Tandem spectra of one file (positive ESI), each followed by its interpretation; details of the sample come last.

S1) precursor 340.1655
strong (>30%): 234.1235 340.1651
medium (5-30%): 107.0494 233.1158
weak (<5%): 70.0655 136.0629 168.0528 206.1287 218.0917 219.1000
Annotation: C19H22N3O3+; most likely C19H21N3O3 as [M+H]+. No structure assigned. Estimated probability 0.82. RT 3.1 min.
Peak assignments: m/z 107.0494 C7H7O+; m/z 233.1158 C12H15N3O2+•; m/z 234.1235 C12H16N3O2+; m/z 340.1651 C19H22N3O3+ (precursor)

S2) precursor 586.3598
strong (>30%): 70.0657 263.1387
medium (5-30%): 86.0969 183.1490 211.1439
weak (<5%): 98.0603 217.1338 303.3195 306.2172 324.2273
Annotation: The ion is C31H48N5O6+. Estimated probability 1.00. RT 3.2 min.
Peak assignments: m/z 70.0657 C4H8N+; m/z 86.0969 C5H12N+; m/z 183.1490 C10H19N2O+; m/z 211.1439 C11H19N2O2+; m/z 263.1387 C14H19N2O3+

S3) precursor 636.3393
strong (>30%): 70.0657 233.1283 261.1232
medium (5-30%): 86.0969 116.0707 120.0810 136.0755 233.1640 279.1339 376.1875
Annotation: C34H46N5O7+; most likely C34H45N5O7 as [M+H]+. No structure assigned. Estimated probability 1.00. RT 3.2 min.
Ranked candidates for C34H45N5O7 [M+H]+: 7% CCC(C)C(NC(=O)C(N)Cc1ccccc1)C(=O)N1CCCC1C(=O)NC(Cc1ccc(O)cc1)C(=O)N1CCCC1C(=O)O (in silico); 3% CC(C)CC(NC(=O)C(N)Cc1ccccc1)C(=O)N1CCCC1C(=O)NC(Cc1ccc(O)cc1)C(=O)N1CCCC1C(=O)O (in silico); 90% none of these
Peak assignments: m/z 70.0657 C4H8N+; m/z 86.0969 C5H12N+; m/z 116.0707 C5H10NO2+; m/z 120.0810 C8H10N+; m/z 136.0755 C8H10NO+; m/z 233.1283 C13H17N2O2+; m/z 261.1232 C14H17N2O3+; m/z 279.1339 C14H19N2O4+; m/z 376.1875 C19H26N3O5+

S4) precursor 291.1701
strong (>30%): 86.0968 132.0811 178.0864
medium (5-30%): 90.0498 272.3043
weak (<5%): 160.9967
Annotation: C16H23N2O3+; most likely C16H22N2O3 as [M+H]+. No structure assigned. Class: Carboxylic acids and derivatives. Estimated probability 0.98. RT 3.2 min.
Ranked candidates for C16H22N2O3 [M+H]+: 17% CCC(C)C(N)C(=O)N1Cc2ccccc2CC1C(=O)O; 12% CC(C)CC(N)C(=O)N1Cc2ccccc2CC1C(=O)O; 71% none of these
Peak assignments: m/z 86.0968 C5H12N+; m/z 132.0811 C9H10N+; m/z 178.0864 C10H12NO2+

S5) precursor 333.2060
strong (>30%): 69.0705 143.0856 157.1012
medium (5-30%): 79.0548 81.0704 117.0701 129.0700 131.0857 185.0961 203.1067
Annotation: The ion is C20H29O4+. Estimated probability 1.00. RT 3.2 min.
Peak assignments: m/z 69.0705 C5H9+; m/z 79.0548 C6H7+; m/z 81.0704 C6H9+; m/z 117.0701 C9H9+; m/z 129.0700 C10H9+; m/z 131.0857 C10H11+; m/z 143.0856 C11H11+; m/z 157.1012 C12H13+; m/z 185.0961 C13H13O+; m/z 203.1067 C13H15O2+

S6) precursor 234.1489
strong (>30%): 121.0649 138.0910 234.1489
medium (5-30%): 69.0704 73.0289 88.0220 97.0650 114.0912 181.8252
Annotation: The ion is C14H20NO2+. Estimated probability 1.00. RT 3.2 min.
Peak assignments: m/z 69.0704 C5H9+; m/z 73.0289 C3H5O2+; m/z 97.0650 C6H9O+; m/z 114.0912 C6H12NO+; m/z 121.0649 C8H9O+; m/z 138.0910 C8H12NO+ loss of C6H8O; m/z 234.1489 C14H20NO2+ (precursor)

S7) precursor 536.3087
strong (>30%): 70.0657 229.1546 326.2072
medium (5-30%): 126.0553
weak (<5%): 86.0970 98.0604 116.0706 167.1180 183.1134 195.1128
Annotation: C26H42N5O7+; most likely C26H41N5O7 as [M+H]+. No structure assigned. Class: Polypeptides. Estimated probability 1.00. RT 3.3 min.
Ranked candidates for C26H41N5O7 [M+H]+: 8% CC(C)CC(NC(=O)C1CCCN1C(=O)C1CCCN1C(=O)C(NC(=O)C1CCC(=O)N1)C(C)C)C(=O)O (in silico); 5% CCC(C)C(NC(=O)C1CCCN1C(=O)C1CCCN1C(=O)C(NC(=O)C1CCC(=O)N1)C(C)C)C(=O)O (in silico); 87% none of these
Peak assignments: m/z 70.0657 C4H8N+; m/z 126.0553 C6H8NO2+; m/z 229.1546 C11H21N2O3+; m/z 326.2072 C16H28N3O4+

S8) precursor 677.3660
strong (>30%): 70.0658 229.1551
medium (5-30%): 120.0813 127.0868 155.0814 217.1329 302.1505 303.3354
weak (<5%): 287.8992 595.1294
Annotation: C36H49N6O7+; most likely C36H48N6O7 as [M+H]+. No structure assigned. Estimated probability 0.96. RT 3.3 min.
Peak assignments: m/z 70.0658 C4H8N+; m/z 120.0813 C8H10N+; m/z 127.0868 C6H11N2O+; m/z 155.0814 C7H11N2O2+; m/z 229.1551 C11H21N2O3+; m/z 302.1505 C16H20N3O3+

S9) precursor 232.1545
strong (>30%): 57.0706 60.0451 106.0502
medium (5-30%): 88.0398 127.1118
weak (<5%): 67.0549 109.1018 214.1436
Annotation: Neutral formula C11H21NO4 ([M+H]+); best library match Ser-C8:0, SMILES CCCCCCCC(=O)NC(CO)C(=O)O. Stereochemistry is not determined. RT 3.3 min.
Peak assignments: m/z 57.0706 C4H9+; m/z 60.0451 C2H6NO+; m/z 67.0549 C5H7+; m/z 88.0398 C3H6NO2+; m/z 106.0502 C3H8NO3+; m/z 109.1018 C8H13+; m/z 127.1118 C8H15O+; m/z 214.1436 C11H20NO3+ loss of H2O

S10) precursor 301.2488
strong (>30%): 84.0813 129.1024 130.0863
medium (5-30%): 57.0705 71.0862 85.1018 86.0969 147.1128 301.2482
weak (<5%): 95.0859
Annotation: [M+H]+, C16H32N2O3, CCCCCCCCCC(=O)NC(CCCCN)C(=O)O, Lys-C10:0 [level 2] The spectrum does not separate it from C10:0 N-Acyl Lysine (CCCCCCCCCC(=O)NCCCCC(N)C(=O)O). RT 3.4 min.
Peak assignments: m/z 57.0705 C4H9+; m/z 71.0862 C5H11+; m/z 84.0813 C5H10N+; m/z 85.1018 C6H13+; m/z 95.0859 C7H11+; m/z 129.1024 C6H13N2O+; m/z 130.0863 C6H12NO2+; m/z 147.1128 C6H15N2O2+; m/z 301.2482 C16H33N2O3+ (precursor)

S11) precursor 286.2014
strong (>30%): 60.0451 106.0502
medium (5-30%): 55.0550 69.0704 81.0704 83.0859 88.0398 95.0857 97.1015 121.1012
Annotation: The ion is C15H28NO4+. Class: Carboxylic acids and derivatives. Estimated probability 1.00. RT 3.4 min.
Peak assignments: m/z 55.0550 C4H7+; m/z 60.0451 C2H6NO+; m/z 69.0704 C5H9+; m/z 81.0704 C6H9+; m/z 83.0859 C6H11+; m/z 88.0398 C3H6NO2+; m/z 95.0857 C7H11+; m/z 97.1015 C7H13+; m/z 106.0502 C3H8NO3+; m/z 121.1012 C9H13+

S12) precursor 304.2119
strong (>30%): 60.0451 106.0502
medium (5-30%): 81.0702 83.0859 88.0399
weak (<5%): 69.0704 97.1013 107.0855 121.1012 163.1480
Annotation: C15H30NO5+; most likely C15H29NO5 as [M+H]+. No structure assigned. Estimated probability 0.97. RT 3.4 min.
Peak assignments: m/z 60.0451 C2H6NO+; m/z 81.0702 C6H9+; m/z 83.0859 C6H11+; m/z 88.0399 C3H6NO2+; m/z 106.0502 C3H8NO3+; m/z 107.0855 C8H11+; m/z 121.1012 C9H13+; m/z 163.1480 C12H19+

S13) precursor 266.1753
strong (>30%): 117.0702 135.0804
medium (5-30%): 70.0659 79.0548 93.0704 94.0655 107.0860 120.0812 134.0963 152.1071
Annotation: The ion is C15H24NO3+. Estimated probability 1.00. RT 3.4 min.
Peak assignments: m/z 70.0659 C4H8N+; m/z 79.0548 C6H7+; m/z 93.0704 C7H9+; m/z 94.0655 C6H8N+; m/z 107.0860 C8H11+; m/z 117.0702 C9H9+; m/z 120.0812 C8H10N+; m/z 134.0963 C9H12N+; m/z 135.0804 C9H11O+; m/z 152.1071 C9H14NO+

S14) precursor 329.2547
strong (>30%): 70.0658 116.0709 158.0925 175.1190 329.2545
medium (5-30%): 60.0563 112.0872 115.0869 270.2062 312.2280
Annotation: C10:0 N-Acyl Arginine, C16H32N4O3, [M+H]+, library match (level 2). SMILES C(CC)CCCCCCC(=O)NC(CCCN=C(N)N)C(=O)O. RT 3.5 min.
Peak assignments: m/z 70.0658 C4H8N+; m/z 112.0872 C5H10N3+; m/z 115.0869 C5H11N2O+; m/z 116.0709 C5H10NO2+; m/z 158.0925 C6H12N3O2+; m/z 175.1190 C6H15N4O2+; m/z 270.2062 C15H28NO3+ loss of CH5N3; m/z 312.2280 C16H30N3O3+ loss of NH3; m/z 329.2545 C16H33N4O3+ (precursor)

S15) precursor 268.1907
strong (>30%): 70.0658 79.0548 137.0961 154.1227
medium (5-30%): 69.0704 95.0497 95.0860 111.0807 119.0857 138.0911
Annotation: The ion is C15H26NO3+. Estimated probability 1.00. RT 3.5 min.
Peak assignments: m/z 69.0704 C5H9+; m/z 70.0658 C4H8N+; m/z 79.0548 C6H7+; m/z 95.0497 C6H7O+; m/z 95.0860 C7H11+; m/z 111.0807 C7H11O+; m/z 119.0857 C9H11+; m/z 137.0961 C9H13O+; m/z 138.0911 C8H12NO+; m/z 154.1227 C9H16NO+

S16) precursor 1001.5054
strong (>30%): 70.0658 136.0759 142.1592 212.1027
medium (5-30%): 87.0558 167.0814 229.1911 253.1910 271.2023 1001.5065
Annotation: Level 3: related to the [M+H]+ ion of Iturin A-4, CC(C)CCCCCCCCCC1CC(=O)NC(CC(N)=O)C(=O)NC(Cc2ccc(O)cc2)C(=O)NC(CC(N)=O)C(=O)NC(CCC(N)=O)C(=O)N2CCCC2C(=O)NC(CC(N)=O)C(=O)NC(CO)C(=O)N1, with -C4H8 (-56.0626 Da). That gives C45H68N12O14 ([M+H]+). The formula is firmer than the structure. RT 3.5 min.
Peak assignments: m/z 70.0658 C4H8N+; m/z 87.0558 C3H7N2O+; m/z 136.0759 C8H10NO+; m/z 142.1592 C9H20N+; m/z 167.0814 C8H11N2O2+; m/z 212.1027 C9H14N3O3+; m/z 229.1911 C12H25N2O2+; m/z 253.1910 C14H25N2O2+; m/z 271.2023 C14H27N2O3+; m/z 1001.5065 C45H69N12O14+ (precursor)

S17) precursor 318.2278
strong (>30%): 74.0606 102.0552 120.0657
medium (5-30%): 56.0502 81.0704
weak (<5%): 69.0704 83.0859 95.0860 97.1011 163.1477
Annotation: C16H32NO5+; most likely C16H31NO5 as [M+H]+. No structure assigned. Estimated probability 0.99. RT 3.6 min.
Peak assignments: m/z 56.0502 C3H6N+; m/z 69.0704 C5H9+; m/z 74.0606 C3H8NO+; m/z 81.0704 C6H9+; m/z 83.0859 C6H11+; m/z 102.0552 C4H8NO2+; m/z 120.0657 C4H10NO3+

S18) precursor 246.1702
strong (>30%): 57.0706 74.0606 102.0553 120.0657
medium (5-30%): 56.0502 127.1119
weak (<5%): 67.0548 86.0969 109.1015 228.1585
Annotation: The ion is C12H24NO4+. Class: Carboxylic acids and derivatives. Estimated probability 1.00. RT 3.6 min.
Peak assignments: m/z 56.0502 C3H6N+; m/z 57.0706 C4H9+; m/z 74.0606 C3H8NO+; m/z 102.0553 C4H8NO2+; m/z 120.0657 C4H10NO3+; m/z 127.1119 C8H15O+

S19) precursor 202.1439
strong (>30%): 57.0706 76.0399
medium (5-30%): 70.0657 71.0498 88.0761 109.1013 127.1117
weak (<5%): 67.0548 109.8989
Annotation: Level 2: Capryloylglycine | C10H19NO3 | [M+H]+ | C(CCCCC)CC(O)=NCC(=O)O No standard was run, so an isomer is possible. RT 3.6 min.
Peak assignments: m/z 57.0706 C4H9+; m/z 67.0548 C5H7+; m/z 76.0399 C2H6NO2+; m/z 109.1013 C8H13+ loss of C2H7NO3; m/z 127.1117 C8H15O+ loss of C2H5NO2

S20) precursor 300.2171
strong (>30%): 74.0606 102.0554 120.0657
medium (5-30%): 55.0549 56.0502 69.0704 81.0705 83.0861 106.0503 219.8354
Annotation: C16H30NO4+; most likely C16H29NO4 as [M+H]+. No structure assigned. Estimated probability 0.94. RT 3.6 min.
Peak assignments: m/z 55.0549 C4H7+; m/z 56.0502 C3H6N+; m/z 69.0704 C5H9+; m/z 74.0606 C3H8NO+; m/z 81.0705 C6H9+; m/z 83.0861 C6H11+; m/z 102.0554 C4H8NO2+; m/z 106.0503 C3H8NO3+; m/z 120.0657 C4H10NO3+

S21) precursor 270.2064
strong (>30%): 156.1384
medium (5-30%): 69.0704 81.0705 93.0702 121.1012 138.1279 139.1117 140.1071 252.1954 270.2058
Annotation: The ion is C15H28NO3+. Estimated probability 1.00. RT 3.7 min.
Peak assignments: m/z 69.0704 C5H9+; m/z 81.0705 C6H9+; m/z 93.0702 C7H9+; m/z 121.1012 C9H13+; m/z 138.1279 C9H16N+; m/z 139.1117 C9H15O+; m/z 140.1071 C8H14NO+; m/z 156.1384 C9H18NO+; m/z 252.1954 C15H26NO2+ loss of H2O; m/z 270.2058 C15H28NO3+ (precursor)

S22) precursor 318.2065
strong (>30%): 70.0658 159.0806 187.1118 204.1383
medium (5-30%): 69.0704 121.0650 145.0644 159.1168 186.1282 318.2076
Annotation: The ion is C19H28NO3+. Estimated probability 1.00. RT 3.7 min.
Peak assignments: m/z 69.0704 C5H9+; m/z 70.0658 C4H8N+; m/z 121.0650 C8H9O+; m/z 145.0644 C10H9O+; m/z 159.0806 C11H11O+; m/z 159.1168 C12H15+; m/z 186.1282 C13H16N+; m/z 187.1118 C13H15O+; m/z 204.1383 C13H18NO+; m/z 318.2076 C19H28NO3+ (precursor)

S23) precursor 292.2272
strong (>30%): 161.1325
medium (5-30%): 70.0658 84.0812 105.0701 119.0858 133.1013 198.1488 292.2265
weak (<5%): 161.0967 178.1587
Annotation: The ion is C18H30NO2+. Estimated probability 0.99. RT 3.7 min.
Peak assignments: m/z 70.0658 C4H8N+; m/z 84.0812 C5H10N+; m/z 105.0701 C8H9+; m/z 119.0858 C9H11+; m/z 133.1013 C10H13+; m/z 161.1325 C12H17+; m/z 178.1587 C12H20N+; m/z 198.1488 C11H20NO2+ loss of C7H10; m/z 292.2265 C18H30NO2+ (precursor)

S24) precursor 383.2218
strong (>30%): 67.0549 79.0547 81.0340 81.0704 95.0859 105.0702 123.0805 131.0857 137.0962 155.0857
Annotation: The ion is C24H31O4+. Estimated probability 0.99. RT 3.7 min.
Peak assignments: m/z 67.0549 C5H7+; m/z 79.0547 C6H7+; m/z 81.0340 C5H5O+; m/z 81.0704 C6H9+; m/z 95.0859 C7H11+; m/z 105.0702 C8H9+; m/z 123.0805 C8H11O+; m/z 131.0857 C10H11+; m/z 137.0962 C9H13O+; m/z 155.0857 C12H11+

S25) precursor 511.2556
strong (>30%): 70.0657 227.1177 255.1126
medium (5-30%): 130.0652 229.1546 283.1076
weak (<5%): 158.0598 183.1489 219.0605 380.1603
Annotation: C27H35N4O6+; most likely C27H34N4O6 as [M+H]+. No structure assigned. Estimated probability 0.96. RT 3.7 min.
Peak assignments: m/z 70.0657 C4H8N+; m/z 130.0652 C9H8N+; m/z 227.1177 C14H15N2O+; m/z 229.1546 C11H21N2O3+; m/z 255.1126 C15H15N2O2+; m/z 283.1076 C16H15N2O3+

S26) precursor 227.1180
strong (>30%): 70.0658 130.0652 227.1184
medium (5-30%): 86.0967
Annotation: The ion is C14H15N2O+. Class: Indoles and derivatives. Estimated probability 0.99. RT 3.8 min.
Peak assignments: m/z 70.0658 C4H8N+; m/z 130.0652 C9H8N+ loss of C5H7NO; m/z 227.1184 C14H15N2O+ (precursor)

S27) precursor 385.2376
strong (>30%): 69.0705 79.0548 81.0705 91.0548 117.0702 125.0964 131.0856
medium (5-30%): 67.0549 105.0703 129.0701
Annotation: The ion is C24H33O4+. Estimated probability 1.00. RT 3.8 min.
Peak assignments: m/z 67.0549 C5H7+; m/z 69.0705 C5H9+; m/z 79.0548 C6H7+; m/z 81.0705 C6H9+; m/z 91.0548 C7H7+; m/z 105.0703 C8H9+; m/z 117.0702 C9H9+; m/z 125.0964 C8H13O+; m/z 129.0701 C10H9+; m/z 131.0856 C10H11+

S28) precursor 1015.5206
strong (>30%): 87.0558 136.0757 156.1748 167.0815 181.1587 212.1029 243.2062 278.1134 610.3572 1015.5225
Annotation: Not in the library, but it fragments like Iturin A6 (CC(C)CCCCCCCCCCC1CC(=O)NC(CC(=N)O)C(=O)NC(Cc2ccc(O)cc2)C(=O)NC(CC(=N)O)C(=O)NC(CCC(=N)O)C(=O)N2CCCC2C(=O)NC(CC(=N)O)C(=O)NC(CO)C(=O)N1) offset by -56.0626 = -C4H8. Formula C46H70N12O14, [M+H]+. Most simply C4H8 fewer (shorter chain), position undetermined. The link is tentative. RT 3.8 min.
Peak assignments: m/z 87.0558 C3H7N2O+; m/z 136.0757 C8H10NO+; m/z 156.1748 C10H22N+; m/z 167.0815 C8H11N2O2+; m/z 212.1029 C9H14N3O3+; m/z 243.2062 C13H27N2O2+; m/z 278.1134 C13H16N3O4+; m/z 1015.5225 C46H71N12O14+ (precursor)

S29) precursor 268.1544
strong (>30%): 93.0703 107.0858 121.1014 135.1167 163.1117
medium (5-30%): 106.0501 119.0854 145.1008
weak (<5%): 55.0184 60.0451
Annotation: The ion is C14H22NO4+. Estimated probability 1.00. RT 3.9 min.
Peak assignments: m/z 55.0184 C3H3O+; m/z 60.0451 C2H6NO+; m/z 93.0703 C7H9+; m/z 106.0501 C3H8NO3+; m/z 107.0858 C8H11+; m/z 119.0854 C9H11+; m/z 121.1014 C9H13+; m/z 135.1167 C10H15+; m/z 145.1008 C11H13+; m/z 163.1117 C11H15O+

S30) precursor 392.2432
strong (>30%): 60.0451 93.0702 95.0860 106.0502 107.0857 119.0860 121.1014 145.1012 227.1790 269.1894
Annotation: The ion is C22H34NO5+. Estimated probability 0.99. RT 3.9 min.
Peak assignments: m/z 60.0451 C2H6NO+; m/z 93.0702 C7H9+; m/z 95.0860 C7H11+; m/z 106.0502 C3H8NO3+; m/z 107.0857 C8H11+; m/z 119.0860 C9H11+; m/z 121.1014 C9H13+; m/z 145.1012 C11H13+; m/z 227.1790 C17H23+

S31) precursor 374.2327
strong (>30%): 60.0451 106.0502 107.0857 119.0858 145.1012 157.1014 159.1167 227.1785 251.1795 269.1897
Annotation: The ion is C22H32NO4+. Estimated probability 0.97. RT 3.9 min.
Peak assignments: m/z 60.0451 C2H6NO+; m/z 106.0502 C3H8NO3+; m/z 107.0857 C8H11+; m/z 119.0858 C9H11+; m/z 145.1012 C11H13+; m/z 157.1014 C12H13+; m/z 159.1167 C12H15+; m/z 251.1795 C19H23+; m/z 269.1897 C19H25O+

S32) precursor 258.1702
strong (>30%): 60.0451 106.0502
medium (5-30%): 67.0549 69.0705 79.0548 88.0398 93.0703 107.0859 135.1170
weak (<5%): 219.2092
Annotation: The ion is C13H24NO4+. Estimated probability 1.00. RT 3.9 min.
Peak assignments: m/z 60.0451 C2H6NO+; m/z 67.0549 C5H7+; m/z 69.0705 C5H9+; m/z 79.0548 C6H7+; m/z 88.0398 C3H6NO2+; m/z 93.0703 C7H9+; m/z 106.0502 C3H8NO3+; m/z 107.0859 C8H11+; m/z 135.1170 C10H15+

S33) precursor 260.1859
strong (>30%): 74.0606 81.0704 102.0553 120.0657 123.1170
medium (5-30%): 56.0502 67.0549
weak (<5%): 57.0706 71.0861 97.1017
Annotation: The ion is C13H26NO4+. Estimated probability 1.00. RT 4.0 min.
Peak assignments: m/z 56.0502 C3H6N+; m/z 57.0706 C4H9+; m/z 67.0549 C5H7+; m/z 74.0606 C3H8NO+; m/z 81.0704 C6H9+; m/z 102.0553 C4H8NO2+; m/z 120.0657 C4H10NO3+; m/z 123.1170 C9H15+

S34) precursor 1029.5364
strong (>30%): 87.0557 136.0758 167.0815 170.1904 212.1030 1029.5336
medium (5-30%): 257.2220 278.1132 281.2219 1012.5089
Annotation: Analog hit: Iturin A6 | CC(C)CCCCCCCCCCC1CC(=O)NC(CC(=N)O)C(=O)NC(Cc2ccc(O)cc2)C(=O)NC(CC(=N)O)C(=O)NC(CCC(=N)O)C(=O)N2CCCC2C(=O)NC(CC(=N)O)C(=O)NC(CO)C(=O)N1 | [M+H]+ | delta -42.0470 | -C3H6. Likely C47H72N12O14, observed as [M+H]+. Most simply C3H6 fewer (shorter chain), position undetermined. The scaffold is a hypothesis. RT 4.0 min.
Peak assignments: m/z 87.0557 C3H7N2O+; m/z 136.0758 C8H10NO+; m/z 167.0815 C8H11N2O2+; m/z 170.1904 C11H24N+; m/z 212.1030 C9H14N3O3+; m/z 257.2220 C14H29N2O2+; m/z 278.1132 C13H16N3O4+; m/z 1012.5089 C47H70N11O14+ loss of NH3; m/z 1029.5336 C47H73N12O14+ (precursor)

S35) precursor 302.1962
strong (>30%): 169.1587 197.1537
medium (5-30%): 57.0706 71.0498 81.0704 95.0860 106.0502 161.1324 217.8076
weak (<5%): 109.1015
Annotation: The ion is C15H28NO5+. Estimated probability 1.00. RT 4.1 min.
Peak assignments: m/z 57.0706 C4H9+; m/z 71.0498 C4H7O+; m/z 81.0704 C6H9+; m/z 95.0860 C7H11+; m/z 106.0502 C3H8NO3+; m/z 109.1015 C8H13+; m/z 161.1324 C12H17+; m/z 169.1587 C11H21O+; m/z 197.1537 C12H21O2+

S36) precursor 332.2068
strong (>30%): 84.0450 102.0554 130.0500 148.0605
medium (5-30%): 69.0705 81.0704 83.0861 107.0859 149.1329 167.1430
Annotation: C16H30NO6+; most likely C16H29NO6 as [M+H]+. No structure assigned. Class: Carboxylic acids and derivatives. Estimated probability 0.97. RT 4.1 min.
Ranked candidates for C16H29NO6 [M+H]+: 12% 3-hydroxyundecanoyl glutamic acid, CCCCCCCCC(O)CC(=O)NC(CCC(=O)O)C(=O)O (in silico); 88% none of these
Peak assignments: m/z 69.0705 C5H9+; m/z 81.0704 C6H9+; m/z 83.0861 C6H11+; m/z 84.0450 C4H6NO+; m/z 102.0554 C4H8NO2+; m/z 107.0859 C8H11+; m/z 130.0500 C5H8NO3+; m/z 148.0605 C5H10NO4+; m/z 149.1329 C11H17+; m/z 167.1430 C11H19O+

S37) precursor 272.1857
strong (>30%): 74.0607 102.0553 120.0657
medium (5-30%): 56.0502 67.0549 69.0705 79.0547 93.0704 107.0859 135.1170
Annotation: The ion is C14H26NO4+. Class: Carboxylic acids and derivatives. Estimated probability 1.00. RT 4.1 min.
Peak assignments: m/z 56.0502 C3H6N+; m/z 67.0549 C5H7+; m/z 69.0705 C5H9+; m/z 74.0607 C3H8NO+; m/z 79.0547 C6H7+; m/z 93.0704 C7H9+; m/z 102.0553 C4H8NO2+; m/z 107.0859 C8H11+; m/z 120.0657 C4H10NO3+; m/z 135.1170 C10H15+

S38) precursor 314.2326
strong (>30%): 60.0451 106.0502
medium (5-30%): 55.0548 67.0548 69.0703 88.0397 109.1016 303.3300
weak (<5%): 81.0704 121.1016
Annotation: The ion is C17H32NO4+. Estimated probability 0.99. RT 4.2 min.
Peak assignments: m/z 55.0548 C4H7+; m/z 60.0451 C2H6NO+; m/z 67.0548 C5H7+; m/z 69.0703 C5H9+; m/z 81.0704 C6H9+; m/z 88.0397 C3H6NO2+; m/z 106.0502 C3H8NO3+; m/z 109.1016 C8H13+; m/z 121.1016 C9H13+

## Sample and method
Listed for the study as a whole: Botrytis cinerea, Bacillus subtilis
Acquired on: Q Exactive HF
Study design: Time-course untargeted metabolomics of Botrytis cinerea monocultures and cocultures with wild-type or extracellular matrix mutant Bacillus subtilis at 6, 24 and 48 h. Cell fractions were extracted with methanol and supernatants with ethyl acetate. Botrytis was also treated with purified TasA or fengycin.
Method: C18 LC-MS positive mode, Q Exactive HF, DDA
Dataset: Botrytis-Bacillus - Interaction
MassIVE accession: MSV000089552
